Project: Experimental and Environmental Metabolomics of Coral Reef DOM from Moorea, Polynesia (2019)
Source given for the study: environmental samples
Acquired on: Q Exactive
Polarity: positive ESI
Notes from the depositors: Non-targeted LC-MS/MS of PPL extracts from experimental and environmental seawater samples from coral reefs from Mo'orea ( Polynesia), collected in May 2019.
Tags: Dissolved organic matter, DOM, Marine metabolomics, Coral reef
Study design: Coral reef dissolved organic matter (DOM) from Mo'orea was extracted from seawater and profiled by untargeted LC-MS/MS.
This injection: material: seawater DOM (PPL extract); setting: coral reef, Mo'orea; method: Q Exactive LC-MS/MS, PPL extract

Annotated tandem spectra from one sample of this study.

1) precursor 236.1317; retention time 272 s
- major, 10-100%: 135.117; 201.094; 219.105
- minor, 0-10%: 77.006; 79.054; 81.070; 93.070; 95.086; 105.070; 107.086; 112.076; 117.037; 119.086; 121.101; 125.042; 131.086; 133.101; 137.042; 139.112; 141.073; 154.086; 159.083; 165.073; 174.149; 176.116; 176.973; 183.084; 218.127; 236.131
Composition C10H22NO3S+; not identified further.
Peak assignments: 236.131 = C10H22NO3S+ precursor; 219.105 = C10H19O3S+ (loss of NH3); 201.094 = C10H17O2S+ (loss of H2O + NH3); 135.117 = C10H15+; 107.086 = C8H11+; 93.070 = C7H9+

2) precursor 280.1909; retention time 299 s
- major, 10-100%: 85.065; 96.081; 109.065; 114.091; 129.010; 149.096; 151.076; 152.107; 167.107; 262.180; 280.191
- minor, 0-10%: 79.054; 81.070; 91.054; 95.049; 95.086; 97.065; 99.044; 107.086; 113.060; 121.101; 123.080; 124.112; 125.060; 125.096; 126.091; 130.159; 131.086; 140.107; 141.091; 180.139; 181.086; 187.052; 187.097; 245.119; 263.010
Composition C16H26NO3+; not identified further.
Peak assignments: 280.191 = C16H26NO3+ precursor; 262.180 = C16H24NO2+ (loss of H2O); 181.086 = C10H13O3+ (loss of C6H13N); 167.107 = C10H15O2+; 152.107 = C9H14NO+; 151.076 = C9H11O2+; 141.091 = C8H13O2+; 140.107 = C8H14NO+; 131.086 = C10H11+; 130.159 = C8H20N+; 114.091 = C6H12NO+; 113.060 = C6H9O2+; 109.065 = C7H9O+; 107.086 = C8H11+; 99.044 = C5H7O2+; 96.081 = C6H10N+; 85.065 = C5H9O+

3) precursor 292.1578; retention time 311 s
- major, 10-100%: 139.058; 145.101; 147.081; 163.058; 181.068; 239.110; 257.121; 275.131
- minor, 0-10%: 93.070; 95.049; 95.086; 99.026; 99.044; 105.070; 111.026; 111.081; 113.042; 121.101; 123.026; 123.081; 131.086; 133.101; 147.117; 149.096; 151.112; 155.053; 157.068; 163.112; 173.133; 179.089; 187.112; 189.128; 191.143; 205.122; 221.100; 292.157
Likely formula C13H22O4S ([M+NH4]+, ion C13H26NO4S+).
Peak assignments: 292.157 = C13H26NO4S+ precursor; 275.131 = C13H23O4S+ (loss of NH3); 257.121 = C13H21O3S+ (loss of H2O + NH3); 239.110 = C13H19O2S+ (loss of 2 H2O + NH3); 221.100 = C13H17OS+ (loss of H9NO3); 205.122 = C13H17O2+ (loss of H9NO2S); 191.143 = C13H19O+; 189.128 = C13H17O+; 187.112 = C13H15O+; 181.068 = C10H13OS+; 179.089 = C11H15S+; 163.112 = C11H15O+; 163.058 = C10H11S+; 157.068 = C8H13OS+; 155.053 = C8H11OS+; 151.112 = C10H15O+; 147.117 = C11H15+; 147.081 = C10H11O+; 145.101 = C11H13+; 139.058 = C8H11S+; 131.086 = C10H11+; 123.026 = C7H7S+; 113.042 = C6H9S+; 111.081 = C7H11O+; 111.026 = C6H7S+; 105.070 = C8H9+; 99.044 = C5H7O2+; 99.026 = C5H7S+; 95.086 = C7H11+; 95.049 = C6H7O+; 93.070 = C7H9+

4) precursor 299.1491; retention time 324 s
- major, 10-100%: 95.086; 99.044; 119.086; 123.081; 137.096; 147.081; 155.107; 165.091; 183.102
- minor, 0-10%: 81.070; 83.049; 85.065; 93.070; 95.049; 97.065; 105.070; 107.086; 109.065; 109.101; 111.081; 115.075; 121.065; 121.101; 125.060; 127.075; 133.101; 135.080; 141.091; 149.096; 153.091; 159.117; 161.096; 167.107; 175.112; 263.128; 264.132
Likely formula C15H22O6 ([M+H]+, ion C15H23O6+).
Peak assignments: 183.102 = C10H15O3+; 165.091 = C10H13O2+; 155.107 = C9H15O2+; 147.081 = C10H11O+; 141.091 = C8H13O2+; 137.096 = C9H13O+; 127.075 = C7H11O2+; 125.060 = C7H9O2+; 119.086 = C9H11+; 109.065 = C7H9O+; 99.044 = C5H7O2+; 97.065 = C6H9O+; 95.086 = C7H11+; 95.049 = C6H7O+; 93.070 = C7H9+; 81.070 = C6H9+

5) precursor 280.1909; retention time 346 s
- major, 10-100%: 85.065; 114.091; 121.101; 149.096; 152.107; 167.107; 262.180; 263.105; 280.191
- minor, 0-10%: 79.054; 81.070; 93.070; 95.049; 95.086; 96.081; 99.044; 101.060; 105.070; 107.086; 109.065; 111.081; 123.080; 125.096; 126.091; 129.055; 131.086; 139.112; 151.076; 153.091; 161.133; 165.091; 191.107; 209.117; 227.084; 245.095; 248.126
Composition C16H26NO3+; not identified further.
Peak assignments: 280.191 = C16H26NO3+ precursor; 262.180 = C16H24NO2+ (loss of H2O); 209.117 = C12H17O3+ (loss of C4H9N); 167.107 = C10H15O2+; 153.091 = C9H13O2+; 152.107 = C9H14NO+; 151.076 = C9H11O2+; 139.112 = C9H15O+; 131.086 = C10H11+; 125.096 = C8H13O+; 114.091 = C6H12NO+; 109.065 = C7H9O+; 107.086 = C8H11+; 96.081 = C6H10N+; 95.086 = C7H11+; 95.049 = C6H7O+; 93.070 = C7H9+; 85.065 = C5H9O+

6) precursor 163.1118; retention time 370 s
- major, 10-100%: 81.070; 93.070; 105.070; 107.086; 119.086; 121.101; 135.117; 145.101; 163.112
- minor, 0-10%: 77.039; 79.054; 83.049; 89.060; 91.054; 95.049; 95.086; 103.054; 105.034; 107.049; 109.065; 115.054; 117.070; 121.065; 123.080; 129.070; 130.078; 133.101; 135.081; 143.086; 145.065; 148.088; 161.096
Composition C11H15O+; not identified further.
Peak assignments: 163.112 = C11H15O+ precursor; 145.101 = C11H13+ (loss of H2O); 135.117 = C10H15+ (loss of CO); 130.078 = C10H10+•; 121.065 = C8H9O+ (loss of C3H6); 119.086 = C9H11+ (loss of C2H4O); 117.070 = C9H9+ (loss of C2H6O); 107.086 = C8H11+ (loss of C3H4O); 105.070 = C8H9+ (loss of C3H6O); 105.034 = C7H5O+ (loss of C4H10); 95.049 = C6H7O+ (loss of C5H8); 93.070 = C7H9+ (loss of C4H6O); 91.054 = C7H7+ (loss of C4H8O); 81.070 = C6H9+ (loss of C5H6O); 79.054 = C6H7+ (loss of C5H8O)

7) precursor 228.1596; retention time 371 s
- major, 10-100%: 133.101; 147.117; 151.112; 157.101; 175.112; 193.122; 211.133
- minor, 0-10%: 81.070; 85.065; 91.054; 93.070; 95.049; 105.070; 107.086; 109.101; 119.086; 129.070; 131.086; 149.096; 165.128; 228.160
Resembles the [M+NH4]+ spectrum of Isolactarorufin (CC1(C)CC2C(C1)C(C)(O)C13CC1(COC3=O)C2O, m/z 284.1856); the precursor differs by -C3H4O. So [M+NH4]+ of C12H18O3. Treat the relationship as a lead only.
Peak assignments: 228.160 = C12H22NO3+ precursor; 211.133 = C12H19O3+ (loss of NH3); 193.122 = C12H17O2+ (loss of H2O + NH3); 175.112 = C12H15O+ (loss of 2 H2O + NH3); 165.128 = C11H17O+ (loss of CH5NO2); 157.101 = C12H13+ (loss of H9NO3); 147.117 = C11H15+ (loss of CH7NO3); 131.086 = C10H11+ (loss of C2H11NO3); 129.070 = C10H9+ (loss of C2H13NO3); 119.086 = C9H11+; 107.086 = C8H11+; 105.070 = C8H9+; 95.049 = C6H7O+; 93.070 = C7H9+; 91.054 = C7H7+; 81.070 = C6H9+

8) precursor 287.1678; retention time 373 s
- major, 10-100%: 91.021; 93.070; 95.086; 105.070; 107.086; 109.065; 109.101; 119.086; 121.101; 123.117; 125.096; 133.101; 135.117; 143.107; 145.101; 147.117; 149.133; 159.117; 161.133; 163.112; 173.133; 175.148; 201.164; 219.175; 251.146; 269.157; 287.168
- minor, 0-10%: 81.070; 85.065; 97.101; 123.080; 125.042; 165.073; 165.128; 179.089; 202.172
Composition C15H27O3S+; not identified further.
Peak assignments: 287.168 = C15H27O3S+ precursor; 269.157 = C15H25O2S+ (loss of H2O); 251.146 = C15H23OS+ (loss of 2 H2O); 219.175 = C15H23O+ (loss of H4O2S); 201.164 = C15H21+ (loss of H6O3S); 175.148 = C13H19+; 173.133 = C13H17+; 165.128 = C11H17O+; 163.112 = C11H15O+; 161.133 = C12H17+; 159.117 = C12H15+; 149.133 = C11H17+; 147.117 = C11H15+; 145.101 = C11H13+; 143.107 = C8H15O2+; 135.117 = C10H15+; 125.096 = C8H13O+; 125.042 = C7H9S+; 123.117 = C9H15+; 119.086 = C9H11+; 109.101 = C8H13+; 109.065 = C7H9O+; 107.086 = C8H11+; 105.070 = C8H9+; 97.101 = C7H13+; 95.086 = C7H11+; 93.070 = C7H9+; 91.021 = C3H7OS+; 85.065 = C5H9O+; 81.070 = C6H9+

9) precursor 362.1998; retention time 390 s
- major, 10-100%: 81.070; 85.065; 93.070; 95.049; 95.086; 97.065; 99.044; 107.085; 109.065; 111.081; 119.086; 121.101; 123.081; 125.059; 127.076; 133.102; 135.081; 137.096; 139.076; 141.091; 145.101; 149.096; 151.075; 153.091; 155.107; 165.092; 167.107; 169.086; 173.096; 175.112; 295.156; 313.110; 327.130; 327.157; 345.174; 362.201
Level 4: C17H32NO5S+.
Peak assignments: 362.201 = C17H32NO5S+ precursor; 345.174 = C17H29O5S+ (loss of NH3); 175.112 = C12H15O+; 173.096 = C12H13O+; 169.086 = C9H13O3+; 167.107 = C10H15O2+; 165.092 = C10H13O2+; 155.107 = C9H15O2+; 153.091 = C9H13O2+; 151.075 = C9H11O2+; 145.101 = C11H13+; 141.091 = C8H13O2+; 139.076 = C8H11O2+; 137.096 = C9H13O+; 127.076 = C7H11O2+; 125.059 = C7H9O2+; 119.086 = C9H11+; 111.081 = C7H11O+; 109.065 = C7H9O+; 107.085 = C8H11+; 99.044 = C5H7O2+; 97.065 = C6H9O+; 95.086 = C7H11+; 95.049 = C6H7O+; 93.070 = C7H9+; 85.065 = C5H9O+; 81.070 = C6H9+

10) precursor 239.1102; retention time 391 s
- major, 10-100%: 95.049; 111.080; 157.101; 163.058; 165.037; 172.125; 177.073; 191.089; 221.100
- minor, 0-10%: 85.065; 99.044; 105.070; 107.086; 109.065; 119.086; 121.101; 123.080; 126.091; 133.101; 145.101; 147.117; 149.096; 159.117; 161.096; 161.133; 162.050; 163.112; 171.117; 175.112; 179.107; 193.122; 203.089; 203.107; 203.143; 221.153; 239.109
Composition C13H19O2S+; not identified further.
Peak assignments: 239.109 = C13H19O2S+ precursor; 221.100 = C13H17OS+ (loss of H2O); 203.107 = C13H15O2+ (loss of H4S); 203.089 = C13H15S+ (loss of 2 H2O); 191.089 = C12H15S+ (loss of CH4O2); 179.107 = C11H15O2+ (loss of C2H4S); 177.073 = C11H13S+ (loss of C2H6O2); 172.125 = C13H16+•; 171.117 = C13H15+ (loss of H4O2S); 165.037 = C9H9OS+ (loss of C4H10O); 163.058 = C10H11S+ (loss of C3H8O2); 157.101 = C12H13+ (loss of CH6O2S); 111.080 = C7H11O+; 99.044 = C5H7O2+; 95.049 = C6H7O+

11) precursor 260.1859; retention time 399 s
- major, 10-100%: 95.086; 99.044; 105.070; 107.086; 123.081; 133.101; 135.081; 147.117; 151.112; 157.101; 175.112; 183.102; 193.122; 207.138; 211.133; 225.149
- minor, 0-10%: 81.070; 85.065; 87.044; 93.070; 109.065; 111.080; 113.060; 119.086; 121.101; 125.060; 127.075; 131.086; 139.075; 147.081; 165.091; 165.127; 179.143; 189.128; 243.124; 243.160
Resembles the [M+NH4]+ spectrum of 3-(5,6-dihydroxyheptyl)-4-methyl-2H-furan-5-one (CC1=C(CCCCC(O)C(C)O)COC1=O, m/z 246.1700); the precursor differs by +CH2. Likely C13H22O4, observed as [M+NH4]+. Treat the relationship as a lead only.
Peak assignments: 243.160 = C13H23O4+ (loss of NH3); 225.149 = C13H21O3+ (loss of H2O + NH3); 211.133 = C12H19O3+ (loss of CH7NO); 207.138 = C13H19O2+ (loss of 2 H2O + NH3); 193.122 = C12H17O2+ (loss of CH9NO2); 189.128 = C13H17O+ (loss of H9NO3); 183.102 = C10H15O3+ (loss of C3H11NO); 179.143 = C12H19O+ (loss of CH7NO3); 175.112 = C12H15O+ (loss of CH11NO3); 165.127 = C11H17O+ (loss of C2H9NO3); 165.091 = C10H13O2+ (loss of C3H13NO2); 157.101 = C12H13+; 151.112 = C10H15O+; 147.117 = C11H15+; 147.081 = C10H11O+; 139.075 = C8H11O2+; 125.060 = C7H9O2+; 119.086 = C9H11+; 111.080 = C7H11O+; 109.065 = C7H9O+; 107.086 = C8H11+; 105.070 = C8H9+; 95.086 = C7H11+; 93.070 = C7H9+; 81.070 = C6H9+

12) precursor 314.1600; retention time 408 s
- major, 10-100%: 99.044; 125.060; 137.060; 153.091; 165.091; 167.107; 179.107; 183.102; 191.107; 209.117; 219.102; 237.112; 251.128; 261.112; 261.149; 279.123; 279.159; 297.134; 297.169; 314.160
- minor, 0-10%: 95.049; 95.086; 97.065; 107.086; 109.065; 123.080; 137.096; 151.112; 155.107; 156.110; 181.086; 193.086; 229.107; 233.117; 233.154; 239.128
Likely formula C15H20O6 ([M+NH4]+, ion C15H24NO6+).
Peak assignments: 314.160 = C15H24NO6+ precursor; 297.134 = C15H21O6+ (loss of NH3); 279.123 = C15H19O5+ (loss of H2O + NH3); 261.112 = C15H17O4+ (loss of 2 H2O + NH3); 251.128 = C14H19O4+ (loss of CH5NO2); 239.128 = C13H19O4+ (loss of C2H5NO2); 237.112 = C13H17O4+ (loss of C2H7NO2); 233.117 = C14H17O3+ (loss of CH7NO3); 229.107 = C11H17O5+ (loss of C4H7NO); 219.102 = C13H15O3+ (loss of C2H9NO3); 209.117 = C12H17O3+; 193.086 = C11H13O3+; 191.107 = C12H15O2+; 183.102 = C10H15O3+; 181.086 = C10H13O3+; 179.107 = C11H15O2+; 167.107 = C10H15O2+; 165.091 = C10H13O2+; 155.107 = C9H15O2+; 153.091 = C9H13O2+; 151.112 = C10H15O+; 137.096 = C9H13O+; 137.060 = C8H9O2+; 125.060 = C7H9O2+; 109.065 = C7H9O+; 107.086 = C8H11+; 99.044 = C5H7O2+; 97.065 = C6H9O+; 95.086 = C7H11+; 95.049 = C6H7O+

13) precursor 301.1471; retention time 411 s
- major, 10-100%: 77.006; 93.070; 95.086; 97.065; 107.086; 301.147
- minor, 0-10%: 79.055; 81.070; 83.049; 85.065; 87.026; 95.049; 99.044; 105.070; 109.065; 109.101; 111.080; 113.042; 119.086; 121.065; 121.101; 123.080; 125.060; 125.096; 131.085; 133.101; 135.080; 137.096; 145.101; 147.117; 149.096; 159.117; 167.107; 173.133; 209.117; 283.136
Level 4: C15H24O4S | [M+H]+.
Peak assignments: 301.147 = C15H25O4S+ precursor; 283.136 = C15H23O3S+ (loss of H2O); 209.117 = C12H17O3+ (loss of C3H8OS); 173.133 = C13H17+; 167.107 = C10H15O2+; 159.117 = C12H15+; 147.117 = C11H15+; 145.101 = C11H13+; 137.096 = C9H13O+; 131.085 = C10H11+; 125.096 = C8H13O+; 125.060 = C7H9O2+; 121.065 = C8H9O+; 119.086 = C9H11+; 113.042 = C6H9S+; 111.080 = C7H11O+; 109.101 = C8H13+; 109.065 = C7H9O+; 107.086 = C8H11+; 105.070 = C8H9+; 99.044 = C5H7O2+; 97.065 = C6H9O+; 95.086 = C7H11+; 95.049 = C6H7O+; 93.070 = C7H9+; 87.026 = C4H7S+; 85.065 = C5H9O+; 83.049 = C5H7O+; 81.070 = C6H9+; 79.055 = C6H7+; 77.006 = C2H5OS+

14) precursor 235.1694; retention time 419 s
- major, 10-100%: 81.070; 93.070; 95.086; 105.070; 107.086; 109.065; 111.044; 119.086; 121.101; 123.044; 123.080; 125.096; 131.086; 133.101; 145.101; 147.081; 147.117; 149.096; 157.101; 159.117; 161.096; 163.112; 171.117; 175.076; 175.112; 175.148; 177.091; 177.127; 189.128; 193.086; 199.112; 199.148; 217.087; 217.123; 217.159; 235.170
Composition C15H23O2+; not identified further.
Peak assignments: 235.170 = C15H23O2+ precursor; 217.159 = C15H21O+ (loss of H2O); 199.148 = C15H19+ (loss of 2 H2O); 189.128 = C13H17O+ (loss of C2H6O); 177.127 = C12H17O+ (loss of C3H6O); 177.091 = C11H13O2+ (loss of C4H10); 175.148 = C13H19+ (loss of C2H4O2); 175.112 = C12H15O+ (loss of C3H8O); 171.117 = C13H15+ (loss of C2H8O2); 163.112 = C11H15O+ (loss of C4H8O); 161.096 = C11H13O+ (loss of C4H10O); 159.117 = C12H15+ (loss of C3H8O2); 157.101 = C12H13+ (loss of C3H10O2); 147.117 = C11H15+ (loss of C4H8O2); 147.081 = C10H11O+ (loss of C5H12O); 145.101 = C11H13+ (loss of C4H10O2); 131.086 = C10H11+; 125.096 = C8H13O+; 123.044 = C7H7O2+; 119.086 = C9H11+; 111.044 = C6H7O2+; 109.065 = C7H9O+; 107.086 = C8H11+; 105.070 = C8H9+; 95.086 = C7H11+; 93.070 = C7H9+; 81.070 = C6H9+

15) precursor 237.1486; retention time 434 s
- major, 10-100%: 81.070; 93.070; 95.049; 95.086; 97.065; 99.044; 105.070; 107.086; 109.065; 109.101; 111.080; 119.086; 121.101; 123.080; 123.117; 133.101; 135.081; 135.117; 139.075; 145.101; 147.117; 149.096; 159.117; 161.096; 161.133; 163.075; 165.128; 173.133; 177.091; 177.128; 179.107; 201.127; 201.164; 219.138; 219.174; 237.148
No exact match. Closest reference: a known compound, CC1=C(CCC(C)CC(=O)O)C2(C)CCCC(C)(C)C2C(=O)C1 ([M+H]+ 321.2424), shifted by -84.0939 (-C6H12). Ion C14H21O3+, neutral C14H20O3. The scaffold is a hypothesis.
Peak assignments: 237.148 = C14H21O3+ precursor; 219.138 = C14H19O2+ (loss of H2O); 201.127 = C14H17O+ (loss of 2 H2O); 179.107 = C11H15O2+ (loss of C3H6O); 177.128 = C12H17O+ (loss of C2H4O2); 173.133 = C13H17+ (loss of CH2O2 + H2O); 165.128 = C11H17O+ (loss of C3H4O2); 163.075 = C10H11O2+ (loss of C4H10O); 161.133 = C12H17+ (loss of C2H4O3); 159.117 = C12H15+ (loss of C2H6O3); 147.117 = C11H15+ (loss of C3H6O3); 145.101 = C11H13+ (loss of C3H8O3); 135.117 = C10H15+; 123.117 = C9H15+; 119.086 = C9H11+; 109.101 = C8H13+; 109.065 = C7H9O+; 107.086 = C8H11+; 105.070 = C8H9+; 97.065 = C6H9O+; 95.086 = C7H11+; 95.049 = C6H7O+; 93.070 = C7H9+; 81.070 = C6H9+

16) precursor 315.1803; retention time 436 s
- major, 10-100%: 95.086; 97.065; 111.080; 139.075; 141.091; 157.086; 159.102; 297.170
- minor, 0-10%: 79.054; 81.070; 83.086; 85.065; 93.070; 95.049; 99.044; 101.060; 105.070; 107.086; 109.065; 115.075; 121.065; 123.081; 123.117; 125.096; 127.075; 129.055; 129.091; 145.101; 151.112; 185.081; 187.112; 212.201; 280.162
Composition C16H27O6+; not identified further.
Peak assignments: 297.170 = C16H25O5+ (loss of H2O); 159.102 = C8H15O3+; 157.086 = C8H13O3+; 141.091 = C8H13O2+; 139.075 = C8H11O2+; 129.055 = C6H9O3+; 121.065 = C8H9O+; 115.075 = C6H11O2+; 111.080 = C7H11O+; 101.060 = C5H9O2+; 97.065 = C6H9O+; 95.086 = C7H11+; 93.070 = C7H9+

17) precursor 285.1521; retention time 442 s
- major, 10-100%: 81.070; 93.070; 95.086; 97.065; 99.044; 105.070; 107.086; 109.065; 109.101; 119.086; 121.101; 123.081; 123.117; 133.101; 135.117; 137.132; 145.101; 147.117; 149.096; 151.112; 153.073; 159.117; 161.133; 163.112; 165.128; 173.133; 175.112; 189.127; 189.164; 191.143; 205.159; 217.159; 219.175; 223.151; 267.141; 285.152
Composition C15H25O3S+; not identified further.
Peak assignments: 285.152 = C15H25O3S+ precursor; 267.141 = C15H23O2S+ (loss of H2O); 223.151 = C14H23S+ (loss of CH2O3); 219.175 = C15H23O+ (loss of H2O2S); 217.159 = C15H21O+ (loss of H4O2S); 205.159 = C14H21O+ (loss of CH4O2S); 191.143 = C13H19O+ (loss of C2H6O2S); 189.164 = C14H21+ (loss of CH4O3S); 189.127 = C13H17O+ (loss of C2H8O2S); 175.112 = C12H15O+; 173.133 = C13H17+; 165.128 = C11H17O+; 163.112 = C11H15O+; 161.133 = C12H17+; 159.117 = C12H15+; 153.073 = C9H13S+; 151.112 = C10H15O+; 147.117 = C11H15+; 145.101 = C11H13+; 137.132 = C10H17+; 135.117 = C10H15+; 123.117 = C9H15+; 119.086 = C9H11+; 109.101 = C8H13+; 109.065 = C7H9O+; 107.086 = C8H11+; 105.070 = C8H9+; 99.044 = C5H7O2+; 97.065 = C6H9O+; 95.086 = C7H11+; 93.070 = C7H9+; 81.070 = C6H9+

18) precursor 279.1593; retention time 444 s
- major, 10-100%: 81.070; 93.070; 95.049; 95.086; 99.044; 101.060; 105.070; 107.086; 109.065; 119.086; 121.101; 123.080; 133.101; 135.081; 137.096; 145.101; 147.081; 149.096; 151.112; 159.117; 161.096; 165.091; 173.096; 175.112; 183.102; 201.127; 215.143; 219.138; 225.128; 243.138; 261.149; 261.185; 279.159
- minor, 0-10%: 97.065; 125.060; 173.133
Level 3: related to the [M+H]+ ion of Rupestonic acid, C=C(C(=O)O)C1CCC(C)C2CC(=O)C(C)=C2C1, with +CH2O (+30.0106 Da). Ion C16H23O4+, neutral C16H22O4. The scaffold is a hypothesis.
Peak assignments: 279.159 = C16H23O4+ precursor; 261.149 = C16H21O3+ (loss of H2O); 243.138 = C16H19O2+ (loss of 2 H2O); 225.128 = C16H17O+ (loss of 3 H2O); 219.138 = C14H19O2+ (loss of C2H4O2); 215.143 = C15H19O+ (loss of CH2O2 + H2O); 201.127 = C14H17O+ (loss of C2H6O3); 183.102 = C10H15O3+ (loss of C6H8O); 175.112 = C12H15O+; 173.096 = C12H13O+; 165.091 = C10H13O2+; 161.096 = C11H13O+; 159.117 = C12H15+; 147.081 = C10H11O+; 145.101 = C11H13+; 137.096 = C9H13O+; 125.060 = C7H9O2+; 119.086 = C9H11+; 109.065 = C7H9O+; 107.086 = C8H11+; 105.070 = C8H9+; 99.044 = C5H7O2+; 97.065 = C6H9O+; 95.086 = C7H11+; 95.049 = C6H7O+; 93.070 = C7H9+; 81.070 = C6H9+
